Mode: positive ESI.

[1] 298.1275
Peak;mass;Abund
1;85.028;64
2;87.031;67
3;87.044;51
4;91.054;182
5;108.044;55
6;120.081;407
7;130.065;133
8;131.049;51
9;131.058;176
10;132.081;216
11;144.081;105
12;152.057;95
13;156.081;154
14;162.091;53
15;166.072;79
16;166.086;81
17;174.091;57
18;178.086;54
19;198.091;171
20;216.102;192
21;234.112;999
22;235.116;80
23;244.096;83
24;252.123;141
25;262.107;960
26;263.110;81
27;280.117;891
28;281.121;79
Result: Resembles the [M+H]+ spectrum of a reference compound (O=CC(NC(Cc1ccccc1)C(=O)O)C(O)C(O)C(O)CO, m/z 328.1391); the precursor differs by -CH2O. Likely C14H19NO6, observed as [M+H]+. The scaffold is a hypothesis. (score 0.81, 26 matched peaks). Eluted at 0.5 min.
Annotated peaks: m/z 280.117 C14H18NO5+; m/z 262.107 C14H16NO4+; m/z 252.123 C13H18NO4+; m/z 244.096 C14H14NO3+; m/z 234.112 C13H16NO3+; m/z 216.102 C13H14NO2+; m/z 198.091 C13H12NO+; m/z 178.086 C10H12NO2+; m/z 174.091 C11H12NO+; m/z 166.086 C9H12NO2+; m/z 162.091 C10H12NO+; m/z 156.081 C11H10N+; m/z 144.081 C10H10N+; m/z 132.081 C9H10N+; m/z 131.049 C9H7O+; m/z 130.065 C9H8N+; m/z 120.081 C8H10N+; m/z 91.054 C7H7+; m/z 87.044 C4H7O2+; m/z 85.028 C4H5O2+

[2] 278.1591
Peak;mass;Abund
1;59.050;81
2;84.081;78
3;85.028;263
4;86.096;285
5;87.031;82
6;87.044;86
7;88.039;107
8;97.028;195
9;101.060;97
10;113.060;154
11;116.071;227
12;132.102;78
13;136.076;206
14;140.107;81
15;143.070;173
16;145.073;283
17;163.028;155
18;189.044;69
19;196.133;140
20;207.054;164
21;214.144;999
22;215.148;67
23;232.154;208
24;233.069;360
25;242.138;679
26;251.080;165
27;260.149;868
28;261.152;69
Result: C12H24NO6+; most likely C12H23NO6 as [M+H]+. No structure assigned. Confidence 0.95. Eluted at 0.5 min.
Annotated peaks: m/z 260.149 C12H22NO5+; m/z 242.138 C12H20NO4+; m/z 232.154 C11H22NO4+; m/z 214.144 C11H20NO3+; m/z 196.133 C11H18NO2+; m/z 143.070 C7H11O3+; m/z 140.107 C8H14NO+; m/z 136.076 C8H10NO+; m/z 132.102 C6H14NO2+; m/z 116.071 C5H10NO2+; m/z 113.060 C6H9O2+; m/z 101.060 C5H9O2+; m/z 97.028 C5H5O2+; m/z 88.039 C3H6NO2+; m/z 87.044 C4H7O2+; m/z 86.096 C5H12N+; m/z 85.028 C4H5O2+; m/z 84.081 C5H10N+; m/z 59.050 C3H7O+

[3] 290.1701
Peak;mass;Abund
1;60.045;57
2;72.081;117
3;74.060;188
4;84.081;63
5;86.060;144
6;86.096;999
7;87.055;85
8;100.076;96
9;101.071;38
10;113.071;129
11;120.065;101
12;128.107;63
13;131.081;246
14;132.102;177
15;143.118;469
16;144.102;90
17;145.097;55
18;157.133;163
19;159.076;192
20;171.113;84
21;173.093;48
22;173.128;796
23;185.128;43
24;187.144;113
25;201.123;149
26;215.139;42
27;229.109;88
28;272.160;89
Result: C12H24N3O5+; most likely C12H23N3O5 as [M+H]+. No structure assigned. Confidence 0.97. Eluted at 0.5 min.
Annotated peaks: m/z 272.160 C12H22N3O4+; m/z 215.139 C10H19N2O3+; m/z 201.123 C9H17N2O3+; m/z 187.144 C9H19N2O2+; m/z 185.128 C9H17N2O2+; m/z 173.128 C8H17N2O2+; m/z 171.113 C8H15N2O2+; m/z 159.076 C6H11N2O3+; m/z 157.133 C8H17N2O+; m/z 145.097 C6H13N2O2+; m/z 144.102 C7H14NO2+; m/z 143.118 C7H15N2O+; m/z 132.102 C6H14NO2+; m/z 131.081 C5H11N2O2+; m/z 128.107 C7H14NO+; m/z 120.065 C4H10NO3+; m/z 113.071 C5H9N2O+; m/z 100.076 C5H10NO+; m/z 87.055 C3H7N2O+; m/z 86.096 C5H12N+; m/z 86.060 C4H8NO+; m/z 84.081 C5H10N+; m/z 74.060 C3H8NO+; m/z 72.081 C4H10N+; m/z 60.045 C2H6NO+

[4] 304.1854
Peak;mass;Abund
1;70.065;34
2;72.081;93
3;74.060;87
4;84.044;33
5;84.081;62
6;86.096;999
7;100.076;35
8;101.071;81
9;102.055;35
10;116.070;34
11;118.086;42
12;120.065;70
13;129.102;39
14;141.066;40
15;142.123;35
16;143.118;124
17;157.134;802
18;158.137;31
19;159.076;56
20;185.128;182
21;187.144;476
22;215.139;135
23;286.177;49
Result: C13H26N3O5+; most likely C13H25N3O5 as [M+H]+. No structure assigned. Class: Polypeptides. Confidence 0.97. Eluted at 0.5 min.
Annotated peaks: m/z 286.177 C13H24N3O4+; m/z 215.139 C10H19N2O3+; m/z 187.144 C9H19N2O2+; m/z 185.128 C9H17N2O2+; m/z 159.076 C6H11N2O3+; m/z 157.134 C8H17N2O+; m/z 143.118 C7H15N2O+; m/z 120.065 C4H10NO3+; m/z 118.086 C5H12NO2+; m/z 101.071 C4H9N2O+; m/z 86.096 C5H12N+; m/z 84.081 C5H10N+; m/z 74.060 C3H8NO+; m/z 72.081 C4H10N+
Candidates for C13H25N3O5 [M+H]+, with the chance of each: Leu-Ala-Thr, CC(C)CC(N)C(=O)NC(C)C(=O)NC(C(=O)O)C(C)O, p=0.11; other, p=0.89

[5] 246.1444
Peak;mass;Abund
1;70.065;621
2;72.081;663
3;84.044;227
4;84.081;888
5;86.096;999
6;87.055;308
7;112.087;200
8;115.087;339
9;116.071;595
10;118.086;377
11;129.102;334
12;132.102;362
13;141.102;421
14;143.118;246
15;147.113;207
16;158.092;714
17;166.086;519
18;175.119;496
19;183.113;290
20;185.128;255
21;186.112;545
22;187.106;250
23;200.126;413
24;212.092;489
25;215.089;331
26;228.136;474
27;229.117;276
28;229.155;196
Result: Ion formula probably C10H20N3O4+. Class: Carboxylic acids and derivatives. Confidence 0.88. Eluted at 0.5 min.
Annotated peaks: m/z 229.117 C10H17N2O4+; m/z 186.112 C9H16NO3+; m/z 185.128 C9H17N2O2+; m/z 183.113 C9H15N2O2+; m/z 166.086 C9H12NO2+; m/z 158.092 C6H12N3O2+; m/z 147.113 C6H15N2O2+; m/z 143.118 C7H15N2O+; m/z 141.102 C7H13N2O+; m/z 132.102 C6H14NO2+; m/z 129.102 C6H13N2O+; m/z 118.086 C5H12NO2+; m/z 116.071 C5H10NO2+; m/z 115.087 C5H11N2O+; m/z 112.087 C5H10N3+; m/z 87.055 C3H7N2O+; m/z 86.096 C5H12N+; m/z 84.081 C5H10N+; m/z 84.044 C4H6NO+; m/z 72.081 C4H10N+; m/z 70.065 C4H8N+
Candidates for C10H19N3O4 [M+H]+, with the chance of each: Asparaginyl-Isoleucine, CCC(C)C(NC(=O)C(N)CC(N)=O)C(=O)O, p=0.17; other, p=0.83

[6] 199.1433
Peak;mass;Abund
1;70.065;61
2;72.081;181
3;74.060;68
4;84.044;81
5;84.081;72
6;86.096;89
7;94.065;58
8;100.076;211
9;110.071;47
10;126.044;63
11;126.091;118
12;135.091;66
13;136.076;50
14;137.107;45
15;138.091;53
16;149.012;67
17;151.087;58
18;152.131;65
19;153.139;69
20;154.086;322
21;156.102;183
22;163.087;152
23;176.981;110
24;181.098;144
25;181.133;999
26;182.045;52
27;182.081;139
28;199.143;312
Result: The ion is C10H19N2O2+. Confidence 0.96. Eluted at 0.5 min.
Annotated peaks: m/z 199.143 C10H19N2O2+ precursor; m/z 181.133 C10H17N2O+; m/z 156.102 C8H14NO2+; m/z 154.086 C8H12NO2+; m/z 153.139 C9H17N2+; m/z 151.087 C8H11N2O+; m/z 138.091 C8H12NO+; m/z 137.107 C8H13N2+; m/z 136.076 C8H10NO+; m/z 135.091 C8H11N2+; m/z 126.091 C7H12NO+; m/z 100.076 C5H10NO+; m/z 94.065 C6H8N+; m/z 86.096 C5H12N+; m/z 84.081 C5H10N+; m/z 84.044 C4H6NO+; m/z 74.060 C3H8NO+; m/z 72.081 C4H10N+; m/z 70.065 C4H8N+

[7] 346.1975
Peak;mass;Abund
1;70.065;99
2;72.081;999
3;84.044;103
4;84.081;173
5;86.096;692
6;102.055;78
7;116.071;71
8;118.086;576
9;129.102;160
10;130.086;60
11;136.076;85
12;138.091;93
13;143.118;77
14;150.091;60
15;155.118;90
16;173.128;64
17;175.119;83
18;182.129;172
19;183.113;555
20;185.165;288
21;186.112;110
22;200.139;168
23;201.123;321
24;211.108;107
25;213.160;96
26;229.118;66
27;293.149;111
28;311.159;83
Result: C15H28N3O6+; most likely C15H27N3O6 as [M+H]+. No structure assigned. Class: Polypeptides. Confidence 0.98. Eluted at 0.5 min.
Annotated peaks: m/z 311.159 C15H23N2O5+; m/z 293.149 C15H21N2O4+; m/z 229.118 C10H17N2O4+; m/z 213.160 C11H21N2O2+; m/z 211.108 C10H15N2O3+; m/z 201.123 C9H17N2O3+; m/z 200.139 C9H18N3O2+; m/z 186.112 C9H16NO3+; m/z 185.165 C10H21N2O+; m/z 183.113 C9H15N2O2+; m/z 182.129 C9H16N3O+; m/z 173.128 C8H17N2O2+; m/z 155.118 C8H15N2O+; m/z 150.091 C9H12NO+; m/z 143.118 C7H15N2O+; m/z 138.091 C8H12NO+; m/z 136.076 C8H10NO+; m/z 130.086 C6H12NO2+; m/z 129.102 C6H13N2O+; m/z 118.086 C5H12NO2+; m/z 116.071 C5H10NO2+; m/z 102.055 C4H8NO2+; m/z 86.096 C5H12N+; m/z 84.081 C5H10N+; m/z 84.044 C4H6NO+; m/z 72.081 C4H10N+; m/z 70.065 C4H8N+
Candidates for C15H27N3O6 [M+H]+, with the chance of each: Glu-Val-Val, CC(C)C(NC(=O)C(NC(=O)C(N)CCC(=O)O)C(C)C)C(=O)O, p=0.48; Leu-Asp-Val, CC(C)CC(N)C(=O)NC(CC(=O)O)C(=O)NC(C(=O)O)C(C)C, p=0.05; Asp-Leu-Val, CC(C)CC(NC(=O)C(N)CC(=O)O)C(=O)NC(C(=O)O)C(C)C, p=0.05; other, p=0.42

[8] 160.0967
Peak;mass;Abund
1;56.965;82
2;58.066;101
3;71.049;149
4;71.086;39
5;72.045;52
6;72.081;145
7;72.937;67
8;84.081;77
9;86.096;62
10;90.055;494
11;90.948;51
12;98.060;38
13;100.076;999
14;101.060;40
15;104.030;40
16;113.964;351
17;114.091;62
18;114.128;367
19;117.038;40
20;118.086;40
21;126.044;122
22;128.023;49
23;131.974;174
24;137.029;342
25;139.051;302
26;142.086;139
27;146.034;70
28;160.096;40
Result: C7H14NO3+; most likely C7H13NO3 as [M+H]+. No structure assigned. Confidence 0.98. Eluted at 0.5 min.
Annotated peaks: m/z 160.096 C7H14NO3+ precursor; m/z 142.086 C7H12NO2+; m/z 118.086 C5H12NO2+; m/z 114.091 C6H12NO+; m/z 100.076 C5H10NO+; m/z 90.055 C3H8NO2+; m/z 86.096 C5H12N+; m/z 84.081 C5H10N+; m/z 72.081 C4H10N+; m/z 72.045 C3H6NO+; m/z 71.049 C4H7O+; m/z 58.066 C3H8N+

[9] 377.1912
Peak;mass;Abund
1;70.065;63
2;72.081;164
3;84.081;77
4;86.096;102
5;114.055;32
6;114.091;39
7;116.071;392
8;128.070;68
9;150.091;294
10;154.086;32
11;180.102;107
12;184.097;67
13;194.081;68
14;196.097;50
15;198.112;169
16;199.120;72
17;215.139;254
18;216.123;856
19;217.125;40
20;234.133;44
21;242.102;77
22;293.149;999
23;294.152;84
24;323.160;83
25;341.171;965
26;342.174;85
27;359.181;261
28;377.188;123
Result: C16H29N2O8+; most likely C16H28N2O8 as [M+H]+. No structure assigned. Class: Carboxylic acids and derivatives. Confidence 0.90. Eluted at 0.6 min.
Annotated peaks: m/z 377.188 C16H29N2O8+ precursor; m/z 359.181 C16H27N2O7+; m/z 341.171 C16H25N2O6+; m/z 323.160 C16H23N2O5+; m/z 293.149 C15H21N2O4+; m/z 242.102 C11H16NO5+; m/z 234.133 C10H20NO5+; m/z 216.123 C10H18NO4+; m/z 215.139 C10H19N2O3+; m/z 198.112 C10H16NO3+; m/z 196.097 C10H14NO3+; m/z 194.081 C10H12NO3+; m/z 184.097 C9H14NO3+; m/z 180.102 C10H14NO2+; m/z 150.091 C9H12NO+; m/z 128.070 C6H10NO2+; m/z 116.071 C5H10NO2+; m/z 86.096 C5H12N+; m/z 84.081 C5H10N+; m/z 72.081 C4H10N+; m/z 70.065 C4H8N+
Candidates for C16H28N2O8 [M+H]+, with the chance of each: CC(C)C(NCC(=O)C(O)C(O)C(O)CO)C(=O)N1CCCC1C(=O)O (in silico), p=0.09; CC(C)C(NCC1(O)OC(CO)C(O)C1O)C(=O)N1CCCC1C(=O)O (in silico), p=0.05; other, p=0.86

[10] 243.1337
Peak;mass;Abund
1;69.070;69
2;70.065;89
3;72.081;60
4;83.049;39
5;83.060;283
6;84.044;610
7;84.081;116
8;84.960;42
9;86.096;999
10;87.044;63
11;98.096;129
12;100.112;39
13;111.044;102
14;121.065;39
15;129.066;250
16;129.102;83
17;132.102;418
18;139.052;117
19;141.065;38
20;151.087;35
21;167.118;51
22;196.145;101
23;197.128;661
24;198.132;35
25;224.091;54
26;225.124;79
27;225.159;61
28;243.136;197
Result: The ion is C11H19N2O4+. Class: Carboxylic acids and derivatives. Confidence 1.00. Eluted at 0.6 min.
Annotated peaks: m/z 243.136 C11H19N2O4+ precursor; m/z 225.124 C11H17N2O3+; m/z 197.128 C10H17N2O2+; m/z 167.118 C9H15N2O+; m/z 132.102 C6H14NO2+; m/z 129.102 C6H13N2O+; m/z 129.066 C5H9N2O2+; m/z 111.044 C6H7O2+; m/z 98.096 C6H12N+; m/z 87.044 C4H7O2+; m/z 86.096 C5H12N+; m/z 84.081 C5H10N+; m/z 84.044 C4H6NO+; m/z 83.060 C4H7N2+; m/z 72.081 C4H10N+; m/z 70.065 C4H8N+; m/z 69.070 C5H9+

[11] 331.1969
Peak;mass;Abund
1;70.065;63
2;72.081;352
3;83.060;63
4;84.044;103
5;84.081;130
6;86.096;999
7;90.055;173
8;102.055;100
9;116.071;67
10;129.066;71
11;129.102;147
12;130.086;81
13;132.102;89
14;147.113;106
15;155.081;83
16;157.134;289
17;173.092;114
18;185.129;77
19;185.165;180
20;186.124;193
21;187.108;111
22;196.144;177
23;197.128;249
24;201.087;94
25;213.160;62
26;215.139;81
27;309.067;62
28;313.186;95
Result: C14H27N4O5+; most likely C14H26N4O5 as [M+H]+. No structure assigned. Confidence 0.93. Eluted at 0.6 min.
Annotated peaks: m/z 313.186 C14H25N4O4+; m/z 215.139 C10H19N2O3+; m/z 213.160 C11H21N2O2+; m/z 201.087 C8H13N2O4+; m/z 197.128 C10H17N2O2+; m/z 196.144 C10H18N3O+; m/z 187.108 C8H15N2O3+; m/z 186.124 C8H16N3O2+; m/z 185.165 C10H21N2O+; m/z 185.129 C9H17N2O2+; m/z 173.092 C7H13N2O3+; m/z 157.134 C8H17N2O+; m/z 155.081 C7H11N2O2+; m/z 147.113 C6H15N2O2+; m/z 132.102 C6H14NO2+; m/z 130.086 C6H12NO2+; m/z 129.102 C6H13N2O+; m/z 129.066 C5H9N2O2+; m/z 116.071 C5H10NO2+; m/z 102.055 C4H8NO2+; m/z 90.055 C3H8NO2+; m/z 86.096 C5H12N+; m/z 84.081 C5H10N+; m/z 84.044 C4H6NO+; m/z 83.060 C4H7N2+; m/z 72.081 C4H10N+; m/z 70.065 C4H8N+

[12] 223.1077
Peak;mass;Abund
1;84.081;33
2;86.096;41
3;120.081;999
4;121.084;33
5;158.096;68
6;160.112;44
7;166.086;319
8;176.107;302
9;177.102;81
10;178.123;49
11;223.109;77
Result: C11H14N2O3, [M+H]+: Glycyl-L-phenylalanine or an isomer (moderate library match). NCC(=O)NC(Cc1ccccc1)C(=O)O. Class: Organic acids and derivatives / Carboxylic acids and derivatives. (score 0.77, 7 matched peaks). Eluted at 0.6 min.
Annotated peaks: m/z 223.109 C11H15N2O3+ precursor; m/z 177.102 C10H13N2O+; m/z 166.086 C9H12NO2+; m/z 120.081 C8H10N+

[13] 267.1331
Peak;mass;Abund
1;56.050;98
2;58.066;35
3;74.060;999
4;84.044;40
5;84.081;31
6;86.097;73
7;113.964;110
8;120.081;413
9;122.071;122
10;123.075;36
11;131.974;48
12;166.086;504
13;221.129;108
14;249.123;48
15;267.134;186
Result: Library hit: H-Thr-Phe-OH; C13H18N2O4; [M+H]+; O=C(NC(Cc1ccccc1)C(=O)O)C(N)C(C)O. Class: Carboxylic acids and derivatives. Eluted at 0.7 min.
Annotated peaks: m/z 267.134 C13H19N2O4+ precursor; m/z 249.123 C13H17N2O3+; m/z 221.129 C12H17N2O2+; m/z 166.086 C9H12NO2+ from *NC(Cc1ccccc1)C(=O)O; m/z 120.081 C8H10N+ phenylalanine immonium; m/z 86.097 C5H12N+; m/z 84.081 C5H10N+; m/z 84.044 C4H6NO+; m/z 74.060 C3H8NO+; m/z 58.066 C3H8N+; m/z 56.050 C3H6N+

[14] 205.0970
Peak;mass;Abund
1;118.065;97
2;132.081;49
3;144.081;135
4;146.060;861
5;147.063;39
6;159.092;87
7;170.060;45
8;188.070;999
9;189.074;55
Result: Neutral formula C11H12N2O2 ([M+H]+); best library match Tryptophan, SMILES NC(Cc1c[nH]c2ccccc12)C(=O)O. Ambiguous: O=C(O)CNCc1c[nH]c2ccccc12 fits too. (Organoheterocyclic compounds / Indoles and derivatives). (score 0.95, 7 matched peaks). Eluted at 0.7 min.
Annotated peaks: m/z 188.070 C11H10NO2+; m/z 170.060 C11H8NO+; m/z 159.092 C10H11N2+; m/z 146.060 C9H8NO+; m/z 144.081 C10H10N+; m/z 132.081 C9H10N+; m/z 118.065 C8H8N+

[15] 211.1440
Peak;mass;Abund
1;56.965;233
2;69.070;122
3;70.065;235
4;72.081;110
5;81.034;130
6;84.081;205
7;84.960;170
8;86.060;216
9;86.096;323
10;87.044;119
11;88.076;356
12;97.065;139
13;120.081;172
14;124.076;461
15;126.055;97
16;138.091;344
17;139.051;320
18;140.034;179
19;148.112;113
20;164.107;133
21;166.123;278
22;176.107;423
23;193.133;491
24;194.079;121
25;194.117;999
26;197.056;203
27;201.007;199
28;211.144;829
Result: The ion is C11H19N2O2+. Confidence 0.99. Eluted at 0.8 min.
Annotated peaks: m/z 211.144 C11H19N2O2+ precursor; m/z 194.117 C11H16NO2+; m/z 193.133 C11H17N2O+; m/z 176.107 C11H14NO+; m/z 166.123 C10H16NO+; m/z 164.107 C10H14NO+; m/z 148.112 C10H14N+; m/z 138.091 C8H12NO+; m/z 126.055 C6H8NO2+; m/z 124.076 C7H10NO+; m/z 120.081 C8H10N+; m/z 97.065 C6H9O+; m/z 88.076 C4H10NO+; m/z 87.044 C4H7O2+; m/z 86.096 C5H12N+; m/z 86.060 C4H8NO+; m/z 84.081 C5H10N+; m/z 81.034 C5H5O+; m/z 72.081 C4H10N+; m/z 70.065 C4H8N+; m/z 69.070 C5H9+

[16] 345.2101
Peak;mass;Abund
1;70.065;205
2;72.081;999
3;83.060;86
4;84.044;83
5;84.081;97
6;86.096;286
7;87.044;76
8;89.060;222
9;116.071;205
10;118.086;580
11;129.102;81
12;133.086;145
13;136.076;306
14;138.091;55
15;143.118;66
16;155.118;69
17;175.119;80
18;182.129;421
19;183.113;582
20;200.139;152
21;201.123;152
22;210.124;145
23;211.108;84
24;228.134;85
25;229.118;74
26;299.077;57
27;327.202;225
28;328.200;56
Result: C15H29N4O5+; most likely C15H28N4O5 as [M+H]+. No structure assigned. Confidence 0.94. Eluted at 0.8 min.
Annotated peaks: m/z 327.202 C15H27N4O4+; m/z 229.118 C10H17N2O4+; m/z 228.134 C10H18N3O3+; m/z 211.108 C10H15N2O3+; m/z 210.124 C10H16N3O2+; m/z 201.123 C9H17N2O3+; m/z 200.139 C9H18N3O2+; m/z 183.113 C9H15N2O2+; m/z 182.129 C9H16N3O+; m/z 175.119 C6H15N4O2+; m/z 155.118 C8H15N2O+; m/z 143.118 C7H15N2O+; m/z 138.091 C8H12NO+; m/z 136.076 C8H10NO+; m/z 129.102 C6H13N2O+; m/z 118.086 C5H12NO2+; m/z 116.071 C5H10NO2+; m/z 89.060 C4H9O2+; m/z 87.044 C4H7O2+; m/z 86.096 C5H12N+; m/z 84.081 C5H10N+; m/z 84.044 C4H6NO+; m/z 83.060 C4H7N2+; m/z 72.081 C4H10N+; m/z 70.065 C4H8N+

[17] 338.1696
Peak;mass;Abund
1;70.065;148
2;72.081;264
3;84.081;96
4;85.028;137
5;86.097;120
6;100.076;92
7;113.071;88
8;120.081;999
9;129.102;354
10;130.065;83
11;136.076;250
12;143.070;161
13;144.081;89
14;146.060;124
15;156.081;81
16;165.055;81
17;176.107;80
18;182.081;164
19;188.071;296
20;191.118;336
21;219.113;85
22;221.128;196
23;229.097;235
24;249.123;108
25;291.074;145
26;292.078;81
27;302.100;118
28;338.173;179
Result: C16H24N3O5+; most likely C16H23N3O5 as [M+H]+. No structure assigned. Confidence 0.93. Eluted at 0.9 min.
Annotated peaks: m/z 338.173 C16H24N3O5+ precursor; m/z 249.123 C13H17N2O3+; m/z 229.097 C13H13N2O2+; m/z 221.128 C12H17N2O2+; m/z 219.113 C12H15N2O2+; m/z 191.118 C11H15N2O+; m/z 188.071 C11H10NO2+; m/z 182.081 C9H12NO3+; m/z 176.107 C11H14NO+; m/z 165.055 C9H9O3+; m/z 156.081 C11H10N+; m/z 146.060 C9H8NO+; m/z 144.081 C10H10N+; m/z 143.070 C7H11O3+; m/z 136.076 C8H10NO+; m/z 130.065 C9H8N+; m/z 129.102 C6H13N2O+; m/z 120.081 C8H10N+; m/z 113.071 C5H9N2O+; m/z 100.076 C5H10NO+; m/z 86.097 C5H12N+; m/z 85.028 C4H5O2+; m/z 84.081 C5H10N+; m/z 72.081 C4H10N+; m/z 70.065 C4H8N+
Candidates for C16H23N3O5 [M+H]+, with the chance of each: Ala-Phe-Thr, CC(N)C(=O)NC(Cc1ccccc1)C(=O)NC(C(=O)O)C(C)O, p=0.09; Phe-Ala-Thr, CC(NC(=O)C(N)Cc1ccccc1)C(=O)NC(C(=O)O)C(C)O, p=0.04; other, p=0.87

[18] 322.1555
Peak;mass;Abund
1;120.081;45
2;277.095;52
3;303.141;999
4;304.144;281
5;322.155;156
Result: Unknown. Eluted at 0.9 min.

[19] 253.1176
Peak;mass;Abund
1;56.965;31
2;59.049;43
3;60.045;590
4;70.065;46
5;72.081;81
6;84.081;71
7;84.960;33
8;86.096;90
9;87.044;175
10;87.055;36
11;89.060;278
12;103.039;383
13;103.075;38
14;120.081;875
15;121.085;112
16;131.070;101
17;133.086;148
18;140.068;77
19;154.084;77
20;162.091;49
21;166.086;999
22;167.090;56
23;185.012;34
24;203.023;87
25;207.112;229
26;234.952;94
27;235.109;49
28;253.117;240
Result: Level 3: C12H16N2O4 | [M+H]+ | Ser-phe or isomer | NC(CO)C(=O)NC(Cc1ccccc1)C(=O)O. Class: Carboxylic acids and derivatives. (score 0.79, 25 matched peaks). Eluted at 0.9 min.
Annotated peaks: m/z 253.117 C12H17N2O4+ precursor; m/z 207.112 C11H15N2O2+; m/z 166.086 C9H12NO2+; m/z 162.091 C10H12NO+; m/z 120.081 C8H10N+; m/z 87.055 C3H7N2O+; m/z 86.096 C5H12N+; m/z 84.081 C5H10N+; m/z 72.081 C4H10N+; m/z 70.065 C4H8N+; m/z 60.045 C2H6NO+

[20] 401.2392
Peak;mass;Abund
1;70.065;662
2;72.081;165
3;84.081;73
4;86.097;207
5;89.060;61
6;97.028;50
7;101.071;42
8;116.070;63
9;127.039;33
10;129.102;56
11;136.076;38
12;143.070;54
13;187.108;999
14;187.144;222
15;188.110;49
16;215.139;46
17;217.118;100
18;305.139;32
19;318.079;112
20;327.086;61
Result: C18H33N4O6+; most likely C18H32N4O6 as [M+H]+. No structure assigned. Class: Polypeptides. Confidence 0.95. Eluted at 1.0 min.
Annotated peaks: m/z 217.118 C9H17N2O4+; m/z 215.139 C10H19N2O3+; m/z 187.144 C9H19N2O2+; m/z 187.108 C8H15N2O3+; m/z 143.070 C7H11O3+; m/z 129.102 C6H13N2O+; m/z 116.070 C5H10NO2+; m/z 101.071 C4H9N2O+; m/z 97.028 C5H5O2+; m/z 89.060 C4H9O2+; m/z 86.097 C5H12N+; m/z 84.081 C5H10N+; m/z 72.081 C4H10N+; m/z 70.065 C4H8N+
Candidates for C18H32N4O6 [M+H]+, with the chance of each: CCC(C)C(NC(=O)C(N)C(C)O)C(=O)N1CCCC1C(=O)NC(C)C(=O)O (in silico), p=0.08; CC(C)CC(NC(=O)C(N)C(C)O)C(=O)N1CCCC1C(=O)NC(C)C(=O)O (in silico), p=0.06; other, p=0.86

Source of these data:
Sample origin: Homo sapiens
Mass spectrometer: Q Exactive
Study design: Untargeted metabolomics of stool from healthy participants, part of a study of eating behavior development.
Extract: ethanol-water (9:1)
Clinical group: healthy
Method: C18 RP-UHPLC, Q Exactive, positive mode
Material: stool
Title: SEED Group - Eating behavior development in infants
